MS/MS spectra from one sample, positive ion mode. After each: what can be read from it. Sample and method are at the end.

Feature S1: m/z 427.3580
81.0702 45 C6H9+
93.0700 17 C7H9+
95.0858 77 C7H11+
97.0653 17 C6H9O+
105.0703 28 C8H9+
107.0859 58 C8H11+
109.1017 60 C8H13+
111.0808 18 C7H11O+
119.0860 55 C9H11+
121.1017 52 C9H13+
123.1174 24 C9H15+
133.1018 43 C10H13+
135.1174 41 C10H15+
145.1017 23 C11H13+
147.1174 47 C11H15+
149.0965 49 C10H13O+
149.1330 53 C11H17+
159.1173 27 C12H15+
161.1330 58 C12H17+
163.1488 21 C12H19+
173.1333 35 C13H17+
175.1488 75 C13H19+
177.1645 69 C13H21+
187.1490 25 C14H19+
189.1646 100 C14H21+
193.1600 40 C13H21O+
201.1647 48 C15H21+
203.1804 27 C15H23+
205.1595 61 C14H21O+
207.1753 25 C14H23O+
215.1800 44 C16H23+
219.1747 24 C15H23O+
229.1956 19 C17H25+
233.1908 32 C16H25O+
261.2224 18 C18H29O+
409.3475 24 C29H45O+ loss of H2O
Interpretation: Ion formula C29H47O2+; adduct and structure open. Likely class: Prenol lipids. Confidence 1.00. Retention time: 5.6 min.

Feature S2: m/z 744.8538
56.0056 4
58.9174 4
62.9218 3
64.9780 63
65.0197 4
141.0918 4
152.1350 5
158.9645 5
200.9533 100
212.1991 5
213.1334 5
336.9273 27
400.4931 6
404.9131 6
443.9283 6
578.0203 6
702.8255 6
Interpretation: Unknown. Retention time: 6.3 min.

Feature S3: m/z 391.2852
57.0705 10 C4H9+
71.0860 15 C5H11+
81.0702 6 C6H9+
95.0858 6 C7H11+
105.0702 5 C8H9+
107.0859 7 C8H11+
109.1016 6 C8H13+
119.0862 5 C9H11+
121.1016 7 C9H13+
133.1018 6 C10H13+
135.1173 6 C10H15+
145.1017 9 C11H13+
147.1174 15 C11H15+
149.0238 100 C8H5O3+
149.1329 8 C11H17+
150.0271 10
159.1172 8 C12H15+
161.1329 13 C12H17+
167.0343 10 C8H7O4+
199.1488 6 C15H19+
201.1647 7 C15H21+
213.1645 6 C16H21+
215.1801 11 C16H23+
245.1542 4
309.2584 26 C23H33+ loss of CH6O4
310.2617 6
319.2428 7 C24H31+ loss of H8O4
327.2690 32 C23H35O+ loss of CH2O2 + H2O
328.2722 10
333.2413 4
337.2536 18 C24H33O+ loss of 3 H2O
338.2562 6
355.2639 46 C24H35O2+ loss of 2 H2O
356.2675 16
373.2746 25 C24H37O3+ loss of H2O
374.2776 8
Interpretation: Ion formula C24H39O4+; adduct and structure open. Likely class: Steroids and steroid derivatives. Confidence 1.00. Retention time: 4.5 min.

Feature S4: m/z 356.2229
57.0705 17 C4H9+
67.0548 5 C5H7+
69.0704 3
74.0969 62 C4H12N+
75.1003 3
79.0546 4
81.0703 4 C6H9+
90.9769 7
91.0545 8 C7H7+
105.0703 3
107.0859 4 C8H11+
119.0860 3
121.1017 4 C9H13+
123.0423 4
131.0498 3
133.1018 26 C10H13+
135.0447 100 C8H7O2+
135.1174 50 C10H15+
136.0482 7
136.1210 7
147.1174 3
149.0238 6 C8H5O3+
173.0601 3
185.0607 4
189.0918 4
189.1640 2
215.1078 9 C14H15O2+
220.9358 3
227.1073 2
234.1857 18 C15H24NO+
235.1889 4
255.1386 35 C17H19O2+
256.1422 6
257.1520 40
258.1556 3
356.2230 43 C22H30NO3+ precursor
Interpretation: Ion formula C22H30NO3+; adduct and structure open. Likely class: Benzodioxoles. Confidence 1.00. Retention time: 5.4 min.

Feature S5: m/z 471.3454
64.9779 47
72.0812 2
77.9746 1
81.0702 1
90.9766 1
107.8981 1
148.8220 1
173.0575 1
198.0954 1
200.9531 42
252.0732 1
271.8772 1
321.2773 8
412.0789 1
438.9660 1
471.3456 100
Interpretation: Not annotated. Retention time: 6.1 min.

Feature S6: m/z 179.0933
59.0611 1
68.0500 4 C4H6N+
69.0453 1
88.0221 1
95.0606 22 C5H7N2+ loss of C3H4N2O
96.0560 3
96.0641 2
97.0401 2
97.0764 1
109.0765 1
110.0719 4
111.0922 1
111.9687 10
113.9644 2
116.9724 2
120.0564 3
121.0767 1
136.0879 2
137.0829 100 C6H9N4+ loss of C2H2O
138.0671 3
138.0862 7
138.1037 3
139.9641 3
140.0689 1
161.0825 5 C8H9N4+ loss of H2O
162.1032 1
179.0934 13 C8H11N4O+ precursor
Interpretation: Ion formula C8H11N4O+; adduct and structure open. Confidence 0.96. Retention time: 6.6 min.

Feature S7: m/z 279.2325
55.0549 7 C4H7+
57.0705 8 C4H9+
59.0648 4
59.0846 3
64.9779 52
67.0547 83 C5H7+
69.0704 13 C5H9+
79.0547 8 C6H7+
81.0702 83 C6H9+
83.0860 6 C6H11+
90.9768 8
91.0546 4 C7H7+
91.8876 7
93.0701 12 C7H9+
95.0858 100 C7H11+
96.0892 6
97.1014 7 C7H13+
106.1102 4
107.0859 8 C8H11+
109.1016 63 C8H13+
110.1050 5
111.1168 4
119.0863 6 C9H11+
121.1017 17 C9H13+
123.1174 38 C9H15+
133.1017 6 C10H13+
135.1172 10 C10H15+
137.1330 12 C10H17+
147.1175 6 C11H15+
149.0239 18
150.0856 5
159.1166 4
167.1441 4 C11H19O+
173.1326 5
219.0576 7
279.2328 29 C18H31O2+ precursor
Interpretation: Ion formula C18H31O2+; adduct and structure open. Likely class: Fatty Acyls. Confidence 1.00. Retention time: 6.5 min.

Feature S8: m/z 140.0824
56.0501 3
56.9428 3
57.0454 6 C2H5N2+ loss of C4H5NO
58.0294 10 C2H4NO+ loss of C4H6N2
58.0657 2
59.0610 9 C2H7N2+ loss of C4H3NO
60.0450 2
70.0656 2
71.0608 4 C3H7N2+ loss of C3H3NO
72.9376 5
74.0969 43
81.0451 5 C4H5N2+ loss of C2H5NO
82.0655 2
83.0608 3
84.0447 2
90.9479 2
95.0606 4
97.0763 5 C5H9N2+ loss of HNCO
98.0716 100 C4H8N3+ loss of C2H2O
98.0967 2
99.0556 21 C4H7N2O+ loss of C2H3N
99.0749 4
99.0920 3
100.0508 2
100.0872 5
108.0686 3
111.0921 2
112.0874 2
113.9641 19
114.0894 2
116.9723 5
122.0717 50 C6H8N3+ loss of H2O
123.0558 3
123.0750 3
123.0920 2
140.0824 44 C6H10N3O+ precursor
Interpretation: Ion C6H10N3O+, likely [M+H]+ of C6H9N3O; structure open. Confidence 0.90. Retention time: 6.6 min.

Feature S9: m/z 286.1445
55.0549 2
67.0548 8
69.0704 5 C5H9+
79.0546 3
81.0703 10
83.0859 2
84.0811 3 C5H10N+
86.0966 2 C5H12N+
91.0545 2
93.0701 5
95.0858 12
96.0891 2
97.1013 2
105.0701 2
107.0858 5
109.1017 6
112.0762 7 C6H10NO+
115.0547 3 C9H7+
119.0860 1
121.1016 3
123.1174 2
133.1015 1
135.0447 23 C8H7O2+
135.1173 3
136.0481 1
140.8817 1
143.0495 6 C10H7O+
149.1329 2
171.0446 5 C11H7O2+
173.0605 5 C11H9O2+
201.0556 100 C12H9O3+ loss of C5H11N
202.0589 13
205.9077 1
240.2337 1
268.2644 3
286.1445 71 C17H20NO3+ precursor
Interpretation: [M+H]+ of C17H19NO3. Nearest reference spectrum Piperine, O=C(C=CC=Cc1ccc2c(c1)OCO2)N1CCCCC1; the fit is partial, so an isomer is as likely. Compound class: Alkaloids and derivatives. Retention time: 4.8 min.

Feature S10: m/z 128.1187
55.0548 3
56.0501 2
58.0657 10 C3H8N+ loss of C3H6N2
59.0610 20 C2H7N2+ loss of C4H7N
60.0450 8
68.0500 2
70.0656 39 C4H8N+ loss of C2H6N2
72.0812 6 C4H10N+ loss of C2H4N2
82.0655 12 C5H8N+ loss of CH6N2
83.0607 9 C4H7N2+ loss of C2H7N
83.0857 2
84.0447 11
84.0559 3
84.0811 6 C5H10N+ loss of CH4N2
85.0399 1
85.0763 26 C4H9N2+ loss of C2H5N
86.0066 4
86.0603 13
86.0716 2
86.0796 2
86.0967 2
87.0919 4
88.0760 3
94.0654 1
100.0760 1
100.0872 5 C4H10N3+ loss of C2H4
101.0713 2
109.0765 1
110.0718 1
111.0556 4
111.0921 100 C6H11N2+ loss of NH3
111.9688 2
112.0761 4
112.0954 6
113.0714 2
128.1187 12 C6H14N3+ precursor
Interpretation: Ion formula C6H14N3+; adduct and structure open. Confidence 1.00. Retention time: 6.6 min.
Candidates for C6H13N3 [M+H]+, with the chance of each: 2-(2-methyl-4,5-dihydroimidazol-1-yl)ethanamine, CC1=NCCN1CCN, p=0.10 | something else, p=0.90

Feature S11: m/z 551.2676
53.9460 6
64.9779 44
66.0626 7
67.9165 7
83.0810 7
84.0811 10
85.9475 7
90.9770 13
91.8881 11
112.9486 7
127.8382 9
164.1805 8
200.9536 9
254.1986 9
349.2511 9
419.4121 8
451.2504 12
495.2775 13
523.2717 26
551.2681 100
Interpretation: Not annotated. Retention time: 6.2 min.

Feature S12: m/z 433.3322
67.0548 2
69.0705 2
81.0703 2
85.0651 7 C5H9O+
89.0601 3
89.1077 2
90.9771 2
91.8882 2
95.0496 2
95.0859 2
97.1015 2
105.0702 2
107.0860 3
109.0656 2
113.0600 6 C6H9O2+
121.1019 3
123.1174 2
133.1021 2
135.1176 3
143.1073 2
145.1021 2
147.1174 7 C11H15+
149.1332 2
159.1176 4 C12H15+
161.1329 31 C12H17+
162.1366 3
173.1334 3
177.0919 2
255.2114 26 C19H27+
256.2150 5
273.2220 100 C19H29O+
274.2255 21
357.2803 6 C24H37O2+ loss of C3H8O2
415.3215 18 C27H43O3+ loss of H2O
416.3249 6
433.3310 7 C27H45O4+ precursor
Interpretation: Ion C27H45O4+, likely [M+H]+ of C27H44O4; structure open. Confidence 0.96. Retention time: 5.7 min.

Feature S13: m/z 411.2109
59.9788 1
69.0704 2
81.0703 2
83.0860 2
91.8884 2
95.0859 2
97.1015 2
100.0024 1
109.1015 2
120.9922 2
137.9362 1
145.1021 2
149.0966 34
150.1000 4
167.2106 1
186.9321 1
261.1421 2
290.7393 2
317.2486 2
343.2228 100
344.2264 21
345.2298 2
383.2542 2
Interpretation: No annotation. Retention time: 5.6 min.

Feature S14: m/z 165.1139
59.0610 10 C2H7N2+
60.0814 1
66.0343 1
83.0607 19 C4H7N2+ loss of C4H6N2
84.0641 1
84.9600 25
93.0699 2
102.9705 4
107.0608 40 C6H7N2+ loss of C2H6N2
108.0642 3
120.0813 24
124.0875 100 C6H10N3+ loss of C2H3N
125.0714 11
125.0828 3
125.0908 5
125.9869 3
131.0497 2
143.9974 2
148.0875 48 C8H10N3+ loss of NH3
149.0714 4
149.0827 2
149.0909 4
165.1140 34 C8H13N4+ precursor
Interpretation: Ion formula C8H13N4+; adduct and structure open. Confidence 1.00. Retention time: 6.3 min.

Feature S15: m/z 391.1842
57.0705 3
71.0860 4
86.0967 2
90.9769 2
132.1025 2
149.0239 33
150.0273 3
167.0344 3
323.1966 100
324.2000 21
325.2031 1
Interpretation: No annotation. Retention time: 6.3 min.

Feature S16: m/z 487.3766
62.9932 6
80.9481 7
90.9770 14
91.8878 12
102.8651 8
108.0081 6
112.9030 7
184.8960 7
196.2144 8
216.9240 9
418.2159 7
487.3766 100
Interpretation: Unknown. Retention time: 5.2 min.

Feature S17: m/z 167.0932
59.0609 2
70.0656 1
81.0451 2
83.0606 1
84.9600 5
97.0764 1
108.0640 1
109.0765 4
111.0921 2
120.0811 5
122.0718 3
124.0874 25 C6H10N3+ loss of HNCO
125.0827 100 C5H9N4+ loss of C2H2O
126.0668 2
126.0799 1
126.0860 7
148.0876 2
149.0717 2
149.0829 2
150.0665 1
150.1027 3
167.0934 16 C7H11N4O+ precursor
Interpretation: Ion formula C7H11N4O+; adduct and structure open. Confidence 0.98. Retention time: 6.6 min.

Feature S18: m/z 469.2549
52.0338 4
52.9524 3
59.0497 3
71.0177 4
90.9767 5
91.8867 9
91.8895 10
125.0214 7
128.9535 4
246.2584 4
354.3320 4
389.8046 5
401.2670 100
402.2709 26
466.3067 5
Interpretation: No annotation. Retention time: 6.5 min.

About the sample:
Organism: Homo sapiens
Acquired on: Q Exactive
Method: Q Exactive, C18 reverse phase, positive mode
Extract: methanol-water (1:1)
Treatment: vegan diet
Material form: aqueous
Material: feces
Study: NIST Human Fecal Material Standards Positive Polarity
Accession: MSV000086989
